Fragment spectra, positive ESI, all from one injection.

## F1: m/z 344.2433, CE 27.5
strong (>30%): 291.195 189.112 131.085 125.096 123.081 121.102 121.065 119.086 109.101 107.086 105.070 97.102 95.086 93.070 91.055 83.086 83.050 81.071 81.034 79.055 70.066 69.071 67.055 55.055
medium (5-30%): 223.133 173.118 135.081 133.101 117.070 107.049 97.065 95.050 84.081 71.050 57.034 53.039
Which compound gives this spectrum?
Ion formula C18H34NO5+; adduct and structure open.
Peaks:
189.112 C9H17O4+
173.118 C9H17O3+
135.081 C9H11O+
133.101 C10H13+
131.085 C10H11+
125.096 C8H13O+
123.081 C8H11O+
121.102 C9H13+
121.065 C8H9O+
119.086 C9H11+
117.070 C9H9+
109.101 C8H13+
107.086 C8H11+
107.049 C7H7O+
105.070 C8H9+
97.102 C7H13+
97.065 C6H9O+
95.086 C7H11+
95.050 C6H7O+
93.070 C7H9+
91.055 C7H7+
83.086 C6H11+
83.050 C5H7O+
81.071 C6H9+
81.034 C5H5O+
79.055 C6H7+
71.050 C4H7O+
69.071 C5H9+
67.055 C5H7+
57.034 C3H5O+
55.055 C4H7+
53.039 C4H5+

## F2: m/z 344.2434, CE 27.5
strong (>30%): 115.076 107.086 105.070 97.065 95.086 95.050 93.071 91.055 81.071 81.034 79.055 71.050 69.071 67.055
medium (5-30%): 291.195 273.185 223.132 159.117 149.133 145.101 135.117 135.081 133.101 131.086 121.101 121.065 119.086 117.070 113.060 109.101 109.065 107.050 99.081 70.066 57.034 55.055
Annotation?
Ion C18H34NO5+, likely [M+NH4]+ of C18H30O5; structure open.
Peaks:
291.195 C18H27O3+
159.117 C12H15+
149.133 C11H17+
145.101 C11H13+
135.117 C10H15+
135.081 C9H11O+
133.101 C10H13+
131.086 C10H11+
121.101 C9H13+
121.065 C8H9O+
119.086 C9H11+
117.070 C9H9+
115.076 C6H11O2+
113.060 C6H9O2+
109.101 C8H13+
109.065 C7H9O+
107.086 C8H11+
107.050 C7H7O+
105.070 C8H9+
99.081 C6H11O+
97.065 C6H9O+
95.086 C7H11+
95.050 C6H7O+
93.071 C7H9+
91.055 C7H7+
81.071 C6H9+
81.034 C5H5O+
79.055 C6H7+
71.050 C4H7O+
69.071 C5H9+
67.055 C5H7+
57.034 C3H5O+
55.055 C4H7+

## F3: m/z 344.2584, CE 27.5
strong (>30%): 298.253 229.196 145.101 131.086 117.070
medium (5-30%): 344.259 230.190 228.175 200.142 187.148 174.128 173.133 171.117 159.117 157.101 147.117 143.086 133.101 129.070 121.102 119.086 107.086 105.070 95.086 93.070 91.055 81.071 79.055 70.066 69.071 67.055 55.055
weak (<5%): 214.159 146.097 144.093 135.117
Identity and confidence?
Ion formula C22H34NO2+; adduct and structure open.
Peaks:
344.259 C22H34NO2+ (precursor)
298.253 C21H32N+
230.190 C16H24N+
229.196 C17H25+
228.175 C16H22N+
214.159 C15H20N+
187.148 C14H19+
174.128 C12H16N+
173.133 C13H17+
171.117 C13H15+
159.117 C12H15+
157.101 C12H13+
147.117 C11H15+
146.097 C10H12N+
145.101 C11H13+
143.086 C11H11+
135.117 C10H15+
133.101 C10H13+
131.086 C10H11+
129.070 C10H9+
121.102 C9H13+
119.086 C9H11+
117.070 C9H9+
107.086 C8H11+
105.070 C8H9+
95.086 C7H11+
93.070 C7H9+
91.055 C7H7+
81.071 C6H9+
79.055 C6H7+
70.066 C4H8N+
69.071 C5H9+
67.055 C5H7+
55.055 C4H7+

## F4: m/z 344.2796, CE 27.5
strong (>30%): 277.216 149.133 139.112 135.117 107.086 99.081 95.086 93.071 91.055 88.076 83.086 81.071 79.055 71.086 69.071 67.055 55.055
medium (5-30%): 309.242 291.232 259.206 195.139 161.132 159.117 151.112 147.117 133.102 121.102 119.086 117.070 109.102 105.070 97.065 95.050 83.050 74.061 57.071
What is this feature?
Ion formula C19H38NO4+; adduct and structure open.
Peaks:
309.242 C19H33O3+
291.232 C19H31O2+
259.206 C18H27O+
161.132 C12H17+
159.117 C12H15+
151.112 C10H15O+
149.133 C11H17+
147.117 C11H15+
139.112 C9H15O+
135.117 C10H15+
133.102 C10H13+
121.102 C9H13+
119.086 C9H11+
117.070 C9H9+
109.102 C8H13+
107.086 C8H11+
105.070 C8H9+
99.081 C6H11O+
97.065 C6H9O+
95.086 C7H11+
95.050 C6H7O+
93.071 C7H9+
91.055 C7H7+
83.086 C6H11+
83.050 C5H7O+
81.071 C6H9+
79.055 C6H7+
71.086 C5H11+
69.071 C5H9+
67.055 C5H7+
57.071 C4H9+
55.055 C4H7+

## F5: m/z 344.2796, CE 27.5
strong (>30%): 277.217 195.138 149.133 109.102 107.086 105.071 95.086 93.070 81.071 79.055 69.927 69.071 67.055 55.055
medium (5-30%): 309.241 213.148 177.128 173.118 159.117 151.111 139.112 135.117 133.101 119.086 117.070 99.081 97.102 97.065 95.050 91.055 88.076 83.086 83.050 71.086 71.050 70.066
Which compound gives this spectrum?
Ion formula C19H38NO4+; adduct and structure open.
Peaks:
277.217 C18H29O2+
213.148 C12H21O3+
177.128 C12H17O+
173.118 C9H17O3+
159.117 C12H15+
151.111 C10H15O+
149.133 C11H17+
139.112 C9H15O+
135.117 C10H15+
133.101 C10H13+
119.086 C9H11+
117.070 C9H9+
109.102 C8H13+
107.086 C8H11+
105.071 C8H9+
99.081 C6H11O+
97.102 C7H13+
97.065 C6H9O+
95.086 C7H11+
95.050 C6H7O+
93.070 C7H9+
91.055 C7H7+
83.086 C6H11+
83.050 C5H7O+
81.071 C6H9+
79.055 C6H7+
71.086 C5H11+
71.050 C4H7O+
69.071 C5H9+
67.055 C5H7+
55.055 C4H7+

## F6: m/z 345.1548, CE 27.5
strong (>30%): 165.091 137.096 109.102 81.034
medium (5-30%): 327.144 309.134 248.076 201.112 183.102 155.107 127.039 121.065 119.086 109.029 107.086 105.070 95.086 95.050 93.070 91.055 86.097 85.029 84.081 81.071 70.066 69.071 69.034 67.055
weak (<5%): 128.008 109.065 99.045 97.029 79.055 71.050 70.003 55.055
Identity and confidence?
Best formula C16H24O8 as [M+H]+; not identified further.
Peaks:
309.134 C16H21O6+
201.112 C10H17O4+
183.102 C10H15O3+
165.091 C10H13O2+
155.107 C9H15O2+
137.096 C9H13O+
127.039 C6H7O3+
121.065 C8H9O+
119.086 C9H11+
109.102 C8H13+
109.029 C6H5O2+
107.086 C8H11+
105.070 C8H9+
99.045 C5H7O2+
97.029 C5H5O2+
95.086 C7H11+
95.050 C6H7O+
93.070 C7H9+
91.055 C7H7+
85.029 C4H5O2+
81.071 C6H9+
81.034 C5H5O+
79.055 C6H7+
69.071 C5H9+
69.034 C4H5O+
67.055 C5H7+
55.055 C4H7+

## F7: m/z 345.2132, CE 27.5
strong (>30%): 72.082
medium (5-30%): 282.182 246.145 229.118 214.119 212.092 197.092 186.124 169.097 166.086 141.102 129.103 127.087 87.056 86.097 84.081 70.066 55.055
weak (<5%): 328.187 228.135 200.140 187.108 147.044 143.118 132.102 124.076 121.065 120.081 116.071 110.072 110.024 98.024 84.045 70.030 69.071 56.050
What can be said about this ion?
Ion C15H29N4O5+, likely [M+H]+ of C15H28N4O5; structure open.
Candidates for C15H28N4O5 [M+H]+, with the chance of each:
Val-Asn-Ile, CCC(C)C(NC(=O)C(CC(N)=O)NC(=O)C(N)C(C)C)C(=O)O: 17%
Val-Asn-Leu, CC(C)CC(NC(=O)C(CC(N)=O)NC(=O)C(N)C(C)C)C(=O)O: 14%
something else: 69%
Peaks:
282.182 C14H24N3O3+
246.145 C10H20N3O4+
229.118 C10H17N2O4+
214.119 C9H16N3O3+
212.092 C10H14NO4+
200.140 C9H18N3O2+
197.092 C9H13N2O3+
187.108 C8H15N2O3+
186.124 C8H16N3O2+
169.097 C8H13N2O2+
166.086 C9H12NO2+
141.102 C7H13N2O+
129.103 C6H13N2O+
127.087 C6H11N2O+
110.024 C5H4NO2+
87.056 C3H7N2O+
86.097 C5H12N+
84.081 C5H10N+
72.082 C4H10N+
70.066 C4H8N+
69.071 C5H9+
55.055 C4H7+

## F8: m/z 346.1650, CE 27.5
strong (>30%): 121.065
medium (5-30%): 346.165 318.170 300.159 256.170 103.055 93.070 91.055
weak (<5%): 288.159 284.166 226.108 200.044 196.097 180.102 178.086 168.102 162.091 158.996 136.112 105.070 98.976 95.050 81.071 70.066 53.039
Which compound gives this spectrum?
Ion C19H24NO5+, likely [M+H]+ of C19H23NO5; structure open.
Peaks:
346.165 C19H24NO5+ (precursor)
318.170 C18H24NO4+
300.159 C18H22NO3+
256.170 C17H22NO+
180.102 C10H14NO2+
121.065 C8H9O+
103.055 C8H7+
93.070 C7H9+
91.055 C7H7+

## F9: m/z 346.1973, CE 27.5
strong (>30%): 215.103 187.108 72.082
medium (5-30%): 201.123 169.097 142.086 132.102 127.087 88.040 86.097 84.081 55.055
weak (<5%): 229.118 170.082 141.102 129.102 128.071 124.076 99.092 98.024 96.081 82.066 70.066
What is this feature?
Ion C15H28N3O6+, likely [M+H]+ of C15H27N3O6; structure open. Likely class: Polypeptides.
Candidates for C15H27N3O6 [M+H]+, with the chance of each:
Val-Asp-Ile, CCC(C)C(NC(=O)C(CC(=O)O)NC(=O)C(N)C(C)C)C(=O)O: 9%
Val-Asp-Leu, CC(C)CC(NC(=O)C(CC(=O)O)NC(=O)C(N)C(C)C)C(=O)O: 7%
something else: 84%
Peaks:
215.103 C9H15N2O4+
201.123 C9H17N2O3+
187.108 C8H15N2O3+
169.097 C8H13N2O2+
142.086 C7H12NO2+
132.102 C6H14NO2+
127.087 C6H11N2O+
88.040 C3H6NO2+
86.097 C5H12N+
84.081 C5H10N+
82.066 C5H8N+
72.082 C4H10N+
70.066 C4H8N+
55.055 C4H7+

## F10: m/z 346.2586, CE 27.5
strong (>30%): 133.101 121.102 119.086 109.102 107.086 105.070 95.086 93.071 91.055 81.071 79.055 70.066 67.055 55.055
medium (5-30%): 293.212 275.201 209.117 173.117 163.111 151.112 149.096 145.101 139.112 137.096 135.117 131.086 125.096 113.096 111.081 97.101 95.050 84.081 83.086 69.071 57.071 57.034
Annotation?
Ion formula C18H36NO5+; adduct and structure open.
Peaks:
293.212 C18H29O3+
275.201 C18H27O2+
173.117 C9H17O3+
151.112 C10H15O+
149.096 C10H13O+
145.101 C11H13+
139.112 C9H15O+
137.096 C9H13O+
135.117 C10H15+
133.101 C10H13+
131.086 C10H11+
125.096 C8H13O+
121.102 C9H13+
119.086 C9H11+
113.096 C7H13O+
111.081 C7H11O+
109.102 C8H13+
107.086 C8H11+
105.070 C8H9+
97.101 C7H13+
95.086 C7H11+
95.050 C6H7O+
93.071 C7H9+
91.055 C7H7+
83.086 C6H11+
81.071 C6H9+
79.055 C6H7+
69.071 C5H9+
67.055 C5H7+
57.071 C4H9+
57.034 C3H5O+
55.055 C4H7+

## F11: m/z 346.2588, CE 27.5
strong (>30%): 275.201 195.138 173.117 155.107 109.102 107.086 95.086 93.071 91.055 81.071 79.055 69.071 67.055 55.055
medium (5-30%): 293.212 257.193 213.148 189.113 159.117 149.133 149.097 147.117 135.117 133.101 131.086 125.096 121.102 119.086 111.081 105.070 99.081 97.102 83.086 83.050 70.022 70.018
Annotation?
Ion C18H36NO5+, likely [M+NH4]+ of C18H32O5; structure open.
Peaks:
293.212 C18H29O3+
275.201 C18H27O2+
189.113 C9H17O4+
173.117 C9H17O3+
159.117 C12H15+
155.107 C9H15O2+
149.133 C11H17+
149.097 C10H13O+
147.117 C11H15+
135.117 C10H15+
133.101 C10H13+
131.086 C10H11+
125.096 C8H13O+
121.102 C9H13+
119.086 C9H11+
111.081 C7H11O+
109.102 C8H13+
107.086 C8H11+
105.070 C8H9+
99.081 C6H11O+
97.102 C7H13+
95.086 C7H11+
93.071 C7H9+
91.055 C7H7+
83.086 C6H11+
83.050 C5H7O+
81.071 C6H9+
79.055 C6H7+
69.071 C5H9+
67.055 C5H7+
55.055 C4H7+

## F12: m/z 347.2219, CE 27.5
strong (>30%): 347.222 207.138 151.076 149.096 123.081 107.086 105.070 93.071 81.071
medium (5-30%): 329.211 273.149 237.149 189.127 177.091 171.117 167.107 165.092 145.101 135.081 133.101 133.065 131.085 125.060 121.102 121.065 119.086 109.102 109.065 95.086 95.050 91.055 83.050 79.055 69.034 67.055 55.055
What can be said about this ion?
Ion formula C21H31O4+; adduct and structure open.
Peaks:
347.222 C21H31O4+ (precursor)
329.211 C21H29O3+
273.149 C17H21O3+
237.149 C14H21O3+
207.138 C13H19O2+
189.127 C13H17O+
177.091 C11H13O2+
171.117 C13H15+
167.107 C10H15O2+
165.092 C10H13O2+
151.076 C9H11O2+
149.096 C10H13O+
145.101 C11H13+
135.081 C9H11O+
133.101 C10H13+
133.065 C9H9O+
131.085 C10H11+
125.060 C7H9O2+
123.081 C8H11O+
121.102 C9H13+
121.065 C8H9O+
119.086 C9H11+
109.102 C8H13+
109.065 C7H9O+
107.086 C8H11+
105.070 C8H9+
95.086 C7H11+
95.050 C6H7O+
93.071 C7H9+
91.055 C7H7+
83.050 C5H7O+
81.071 C6H9+
79.055 C6H7+
69.034 C4H5O+
67.055 C5H7+
55.055 C4H7+

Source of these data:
Species named by the depositors: Sedum alfredii
Acquired on: Q Exactive
Study: Reference metabolome of Sedum alfredii, several tissues, redundant spectra removed
